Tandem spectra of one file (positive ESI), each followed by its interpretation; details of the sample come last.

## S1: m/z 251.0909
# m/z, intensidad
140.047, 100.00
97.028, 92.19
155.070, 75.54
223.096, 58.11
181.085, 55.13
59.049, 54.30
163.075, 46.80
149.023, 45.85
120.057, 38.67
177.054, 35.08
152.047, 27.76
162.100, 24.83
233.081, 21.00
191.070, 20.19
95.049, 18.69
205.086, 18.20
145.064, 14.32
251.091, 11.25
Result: Ion C13H15O5+, likely [M+H]+ of C13H14O5; structure open. (p = 0.84). Elutes at 7.9 min.

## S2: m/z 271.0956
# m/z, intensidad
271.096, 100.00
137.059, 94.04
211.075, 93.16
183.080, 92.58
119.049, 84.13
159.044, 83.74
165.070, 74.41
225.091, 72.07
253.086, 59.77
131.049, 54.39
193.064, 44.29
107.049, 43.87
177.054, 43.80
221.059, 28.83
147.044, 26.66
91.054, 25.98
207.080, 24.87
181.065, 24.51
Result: The ion is C16H15O4+. (p = 0.90). Elutes at 7.9 min.

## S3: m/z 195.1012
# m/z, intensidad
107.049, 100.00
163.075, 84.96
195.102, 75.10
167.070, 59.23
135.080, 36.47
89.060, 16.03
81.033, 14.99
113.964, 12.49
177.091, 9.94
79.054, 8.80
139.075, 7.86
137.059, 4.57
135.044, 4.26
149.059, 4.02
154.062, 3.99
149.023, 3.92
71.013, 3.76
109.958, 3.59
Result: Fragments: 177.091 C11H13O2+, 167.070 C9H11O3+, 163.075 C10H11O2+, 135.080 C9H11O+, 107.049 C7H7O+, 81.033 C5H5O+. The ion is C11H15O3+. (p = 1.00). Elutes at 7.9 min.

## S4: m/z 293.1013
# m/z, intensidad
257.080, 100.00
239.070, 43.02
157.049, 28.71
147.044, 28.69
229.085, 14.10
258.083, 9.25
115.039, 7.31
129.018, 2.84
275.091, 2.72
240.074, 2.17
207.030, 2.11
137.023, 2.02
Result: Ion C15H17O6+, likely [M+H]+ of C15H16O6; structure open. (p = 0.99). Elutes at 8.0 min.
Ranked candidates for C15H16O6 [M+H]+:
Altenuene, COc1cc(O)c2c(c1)C1=CC(O)C(O)CC1(C)OC2=O (0.12)
other (0.88)

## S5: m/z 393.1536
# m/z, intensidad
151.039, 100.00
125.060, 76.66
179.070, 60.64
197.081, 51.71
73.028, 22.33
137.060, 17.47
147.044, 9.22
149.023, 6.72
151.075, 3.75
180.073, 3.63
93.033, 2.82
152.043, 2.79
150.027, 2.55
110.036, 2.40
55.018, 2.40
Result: Peaks explained: 151.039 C8H7O3+, 125.060 C7H9O2+. The ion is C20H25O8+. Class: Organooxygen compounds. (p = 1.00). Elutes at 8.0 min.

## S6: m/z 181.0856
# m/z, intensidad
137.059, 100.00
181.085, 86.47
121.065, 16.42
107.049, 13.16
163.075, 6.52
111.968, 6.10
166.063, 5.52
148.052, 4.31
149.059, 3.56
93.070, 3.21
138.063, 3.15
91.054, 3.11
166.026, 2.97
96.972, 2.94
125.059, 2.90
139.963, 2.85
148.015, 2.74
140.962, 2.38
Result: Assigned ions: 163.075 C10H11O2+, 137.059 C8H9O2+, 121.065 C8H9O+, 107.049 C7H7O+. The ion is C10H13O3+. (p = 1.00). Elutes at 8.0 min.

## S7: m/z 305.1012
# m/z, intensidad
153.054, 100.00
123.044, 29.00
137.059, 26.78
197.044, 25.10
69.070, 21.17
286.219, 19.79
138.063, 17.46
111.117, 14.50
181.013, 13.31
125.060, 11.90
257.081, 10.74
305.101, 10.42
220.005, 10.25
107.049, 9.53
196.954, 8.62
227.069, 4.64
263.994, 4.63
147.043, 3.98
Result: Main product ions: 197.044 C9H9O5+, 153.054 C8H9O3+, 137.059 C8H9O2+, 123.044 C7H7O2+. The ion is C16H17O6+. (p = 1.00). Elutes at 8.0 min.

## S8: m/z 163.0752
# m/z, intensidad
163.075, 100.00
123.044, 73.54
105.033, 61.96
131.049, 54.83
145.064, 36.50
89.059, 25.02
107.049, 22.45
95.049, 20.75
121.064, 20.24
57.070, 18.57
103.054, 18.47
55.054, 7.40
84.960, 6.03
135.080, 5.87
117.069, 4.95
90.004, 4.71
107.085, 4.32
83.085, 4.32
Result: The ion is C10H11O2+. (p = 1.00). Elutes at 8.0 min.

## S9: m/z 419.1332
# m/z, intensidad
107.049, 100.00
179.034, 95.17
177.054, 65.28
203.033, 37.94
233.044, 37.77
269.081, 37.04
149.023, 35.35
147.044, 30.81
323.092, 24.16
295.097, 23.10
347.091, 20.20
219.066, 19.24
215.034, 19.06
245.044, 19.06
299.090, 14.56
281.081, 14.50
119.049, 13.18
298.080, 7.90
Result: Ion C21H23O9+, likely [M+H]+ of C21H22O9; structure open. (p = 0.95). Elutes at 8.1 min.

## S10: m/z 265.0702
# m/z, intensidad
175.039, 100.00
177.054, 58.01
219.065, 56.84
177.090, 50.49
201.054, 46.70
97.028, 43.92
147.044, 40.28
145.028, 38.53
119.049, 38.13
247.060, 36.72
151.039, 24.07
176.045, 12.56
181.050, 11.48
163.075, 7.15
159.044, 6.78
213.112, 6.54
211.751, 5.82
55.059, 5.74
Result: Ion C13H13O6+, likely [M+H]+ of C13H12O6; structure open. (p = 0.80). Elutes at 8.1 min.
Ranked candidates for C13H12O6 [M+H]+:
COc1cc(C=CC(=O)C=C(O)C(=O)O)ccc1O (0.10)
CC(O)(C1=CC(=O)OC1O)c1ccc2c(c1)OCO2 (0.05)
CC(O)(C(=O)O)C(=O)C=Cc1ccc2c(c1)OCO2 (in silico) (0.05)
other (0.80)

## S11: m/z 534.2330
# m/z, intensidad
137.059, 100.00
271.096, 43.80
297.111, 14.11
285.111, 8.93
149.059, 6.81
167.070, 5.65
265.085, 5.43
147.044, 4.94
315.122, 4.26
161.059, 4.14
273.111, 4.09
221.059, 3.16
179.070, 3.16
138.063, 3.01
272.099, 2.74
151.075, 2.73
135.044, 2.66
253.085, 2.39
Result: Fragment formulas: 271.096 C16H15O4+, 137.059 C8H9O2+. Ion C27H36NO10+, likely [M+NH4]+ of C27H32O10; structure open. Class: Dibenzylbutane lignans. (p = 0.98). Elutes at 8.1 min.
Ranked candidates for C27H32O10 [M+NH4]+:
COc1cc(C(O)C(CO)Oc2ccc(C(O)C(CO)c3ccc(O)c(OC)c3)cc2OC)ccc1O (0.44)
COc1cc(C(O)C(CO)Oc2ccc(C(O)C(CO)Oc3ccccc3OC)cc2OC)ccc1O (0.06)
other (0.50)

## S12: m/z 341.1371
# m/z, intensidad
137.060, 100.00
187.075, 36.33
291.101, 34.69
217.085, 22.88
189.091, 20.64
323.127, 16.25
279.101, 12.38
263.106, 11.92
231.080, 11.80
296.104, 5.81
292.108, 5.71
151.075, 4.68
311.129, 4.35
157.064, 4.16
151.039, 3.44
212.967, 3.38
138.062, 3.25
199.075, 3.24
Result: Fragment formulas: 291.101 C19H15O3+, 187.075 C12H11O2+, 137.060 C8H9O2+. The ion is C20H21O5+. (p = 1.00). Elutes at 8.2 min.

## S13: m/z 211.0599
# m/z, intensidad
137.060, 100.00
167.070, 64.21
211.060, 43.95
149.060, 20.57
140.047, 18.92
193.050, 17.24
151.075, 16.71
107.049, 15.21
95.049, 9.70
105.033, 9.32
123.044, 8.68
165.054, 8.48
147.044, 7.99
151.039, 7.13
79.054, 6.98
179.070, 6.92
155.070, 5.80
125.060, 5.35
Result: The ion is C10H11O5+. (p = 1.00). Elutes at 8.2 min.

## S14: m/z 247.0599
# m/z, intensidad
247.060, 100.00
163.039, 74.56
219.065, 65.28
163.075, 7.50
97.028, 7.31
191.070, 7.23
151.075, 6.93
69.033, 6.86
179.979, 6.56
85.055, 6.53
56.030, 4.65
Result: The ion is C13H11O5+. (p = 0.99). Elutes at 8.2 min.

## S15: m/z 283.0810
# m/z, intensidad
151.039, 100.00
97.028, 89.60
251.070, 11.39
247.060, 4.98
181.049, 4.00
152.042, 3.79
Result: Assigned ions: 247.060 C13H11O5+, 151.039 C8H7O3+, 97.028 C5H5O2+. The ion is C13H15O7+. (p = 0.97). Elutes at 8.3 min.
Ranked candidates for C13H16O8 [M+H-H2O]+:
COc1cc(C(=O)OCC2(O)COC(O)C2O)ccc1O (in silico) (0.12)
other (0.88)

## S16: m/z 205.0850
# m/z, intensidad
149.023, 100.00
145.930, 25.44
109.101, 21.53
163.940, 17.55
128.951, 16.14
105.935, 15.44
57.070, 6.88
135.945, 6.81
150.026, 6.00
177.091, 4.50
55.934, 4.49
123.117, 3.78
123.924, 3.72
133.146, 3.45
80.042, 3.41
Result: The ion is C12H13O3+. (p = 0.93). Elutes at 8.4 min.
Ranked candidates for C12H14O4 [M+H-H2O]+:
Monobutyl phthalate, CCCCOC(=O)c1ccccc1C(=O)O (0.23)
other (0.77)

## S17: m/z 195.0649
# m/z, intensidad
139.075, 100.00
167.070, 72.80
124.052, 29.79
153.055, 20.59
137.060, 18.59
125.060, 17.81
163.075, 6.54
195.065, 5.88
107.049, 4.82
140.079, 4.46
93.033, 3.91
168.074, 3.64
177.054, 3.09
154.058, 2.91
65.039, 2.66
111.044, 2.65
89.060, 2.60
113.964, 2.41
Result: Ion C10H11O4+, likely [M+H]+ of C10H10O4; structure open. (p = 0.97). Elutes at 8.4 min.

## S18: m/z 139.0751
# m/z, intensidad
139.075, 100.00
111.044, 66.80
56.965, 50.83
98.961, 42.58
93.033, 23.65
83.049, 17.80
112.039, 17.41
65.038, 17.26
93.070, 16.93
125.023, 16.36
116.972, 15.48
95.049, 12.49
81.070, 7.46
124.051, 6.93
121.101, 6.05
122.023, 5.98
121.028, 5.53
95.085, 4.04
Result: Ion C8H11O2+, likely [M+H]+ of C8H10O2; structure open. (p = 0.96). Elutes at 8.4 min.

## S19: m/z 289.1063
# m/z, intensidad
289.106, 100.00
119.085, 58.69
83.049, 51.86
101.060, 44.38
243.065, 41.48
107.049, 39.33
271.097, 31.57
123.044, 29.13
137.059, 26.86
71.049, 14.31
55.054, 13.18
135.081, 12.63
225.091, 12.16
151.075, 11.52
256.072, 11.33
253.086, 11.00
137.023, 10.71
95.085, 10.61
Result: Ion C16H17O5+, likely [M+H]+ of C16H16O5; structure open. (p = 0.89). Elutes at 8.4 min.
Ranked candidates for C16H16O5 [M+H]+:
7,2'-Dihydroxy-4'-methoxyisoflavanol, COc1ccc(C2COc3cc(O)ccc3C2O)c(O)c1 (0.35)
Conferol A, COc1cc(O)ccc1C1COc2cc(O)ccc2C1O (0.04)
3'-Deoxyepisappanol, Oc1ccc(CC2(O)COc3cc(O)ccc3C2O)cc1 (0.04)
other (0.57)

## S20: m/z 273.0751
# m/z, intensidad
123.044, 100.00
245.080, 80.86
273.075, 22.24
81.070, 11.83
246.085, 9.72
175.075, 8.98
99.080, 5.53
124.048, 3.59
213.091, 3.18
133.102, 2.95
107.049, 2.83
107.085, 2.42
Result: Fragments: 245.080 C14H13O4+, 175.075 C11H11O2+, 123.044 C7H7O2+. Ion formula probably C15H13O5+. (p = 0.89). Elutes at 8.4 min.

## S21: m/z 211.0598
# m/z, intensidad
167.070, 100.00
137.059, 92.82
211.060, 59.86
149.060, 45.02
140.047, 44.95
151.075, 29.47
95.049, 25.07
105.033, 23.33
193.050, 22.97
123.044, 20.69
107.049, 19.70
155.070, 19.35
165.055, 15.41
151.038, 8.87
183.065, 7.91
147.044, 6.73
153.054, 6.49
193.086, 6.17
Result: Main product ions: 167.070 C9H11O3+, 149.060 C9H9O2+, 137.059 C8H9O2+. The ion is C10H11O5+. (p = 1.00). Elutes at 8.4 min.

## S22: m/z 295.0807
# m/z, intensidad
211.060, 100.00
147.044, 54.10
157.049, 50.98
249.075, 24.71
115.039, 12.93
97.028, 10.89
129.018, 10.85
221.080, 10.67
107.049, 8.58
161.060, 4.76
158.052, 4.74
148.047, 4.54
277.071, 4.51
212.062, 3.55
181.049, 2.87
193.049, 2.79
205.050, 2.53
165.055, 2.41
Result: The ion is C14H15O7+. (p = 0.97). Elutes at 8.4 min.

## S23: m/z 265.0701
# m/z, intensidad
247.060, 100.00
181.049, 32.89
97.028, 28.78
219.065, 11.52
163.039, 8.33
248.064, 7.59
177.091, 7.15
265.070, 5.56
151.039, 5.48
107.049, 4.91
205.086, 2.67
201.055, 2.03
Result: Fragment formulas: 247.060 C13H11O5+, 219.065 C12H11O4+, 181.049 C9H9O4+, 97.028 C5H5O2+. The ion is C13H13O6+. (p = 0.99). Elutes at 8.4 min.

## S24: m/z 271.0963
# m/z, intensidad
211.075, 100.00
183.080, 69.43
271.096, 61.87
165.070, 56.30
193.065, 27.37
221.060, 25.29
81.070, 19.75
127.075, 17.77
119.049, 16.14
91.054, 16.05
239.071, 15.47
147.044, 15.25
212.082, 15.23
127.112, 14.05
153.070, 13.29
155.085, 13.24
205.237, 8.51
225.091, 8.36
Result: Fragment formulas: 211.075 C14H11O2+, 183.080 C13H11O+, 165.070 C13H9+. The ion is C16H15O4+. Class: Stilbenes. (p = 1.00). Elutes at 8.5 min.

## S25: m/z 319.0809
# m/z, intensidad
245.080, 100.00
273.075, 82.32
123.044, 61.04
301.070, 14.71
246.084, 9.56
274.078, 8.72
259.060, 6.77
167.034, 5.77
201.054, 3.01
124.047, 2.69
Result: Ion C16H15O7+, likely [M+H]+ of C16H14O7; structure open. (p = 1.00). Elutes at 8.5 min.
Ranked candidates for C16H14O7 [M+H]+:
COc1cc(O)c2c(c1)OC(c1ccc(O)c(O)c1)C(O)C2=O (0.19)
other (0.81)

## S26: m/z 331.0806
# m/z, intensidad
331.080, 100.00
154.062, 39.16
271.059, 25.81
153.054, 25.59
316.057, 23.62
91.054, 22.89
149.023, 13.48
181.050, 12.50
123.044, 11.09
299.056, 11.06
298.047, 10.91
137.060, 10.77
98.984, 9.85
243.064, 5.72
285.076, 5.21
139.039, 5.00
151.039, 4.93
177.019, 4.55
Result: The ion is C17H15O7+. (p = 1.00). Elutes at 8.5 min.

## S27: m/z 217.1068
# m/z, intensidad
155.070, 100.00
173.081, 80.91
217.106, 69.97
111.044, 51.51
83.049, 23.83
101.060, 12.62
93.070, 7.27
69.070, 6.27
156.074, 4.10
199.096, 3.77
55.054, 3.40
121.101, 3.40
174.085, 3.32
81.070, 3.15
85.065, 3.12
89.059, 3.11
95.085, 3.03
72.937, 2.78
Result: Fragments: 173.081 C8H13O4+, 155.070 C8H11O3+. The ion is C10H17O5+. (p = 0.93). Elutes at 8.5 min.

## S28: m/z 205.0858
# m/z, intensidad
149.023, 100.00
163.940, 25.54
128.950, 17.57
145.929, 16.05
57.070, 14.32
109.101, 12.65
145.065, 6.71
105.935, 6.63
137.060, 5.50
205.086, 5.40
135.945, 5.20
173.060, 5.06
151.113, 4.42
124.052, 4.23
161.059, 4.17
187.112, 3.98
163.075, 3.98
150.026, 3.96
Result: The ion is C12H13O3+. (p = 0.95). Elutes at 8.5 min.
Ranked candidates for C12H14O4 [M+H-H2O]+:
Diethyl phthalate, CCOC(=O)c1ccccc1C(=O)OCC (0.30)
Monobutyl phthalate, CCCCOC(=O)c1ccccc1C(=O)O (0.10)
other (0.60)

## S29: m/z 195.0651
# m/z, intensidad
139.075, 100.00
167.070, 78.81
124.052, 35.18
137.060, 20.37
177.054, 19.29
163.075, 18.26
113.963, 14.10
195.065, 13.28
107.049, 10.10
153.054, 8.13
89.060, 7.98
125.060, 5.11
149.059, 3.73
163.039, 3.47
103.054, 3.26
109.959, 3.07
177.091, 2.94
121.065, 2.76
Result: Fragment formulas: 167.070 C9H11O3+, 139.075 C8H11O2+. Ion C10H11O4+, likely [M+H]+ of C10H10O4; structure open. (p = 0.97). Elutes at 8.6 min.

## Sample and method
The study covers: Aspergillaceae sp., Meruliaceae sp.
Instrument: Q Exactive Plus
Sample: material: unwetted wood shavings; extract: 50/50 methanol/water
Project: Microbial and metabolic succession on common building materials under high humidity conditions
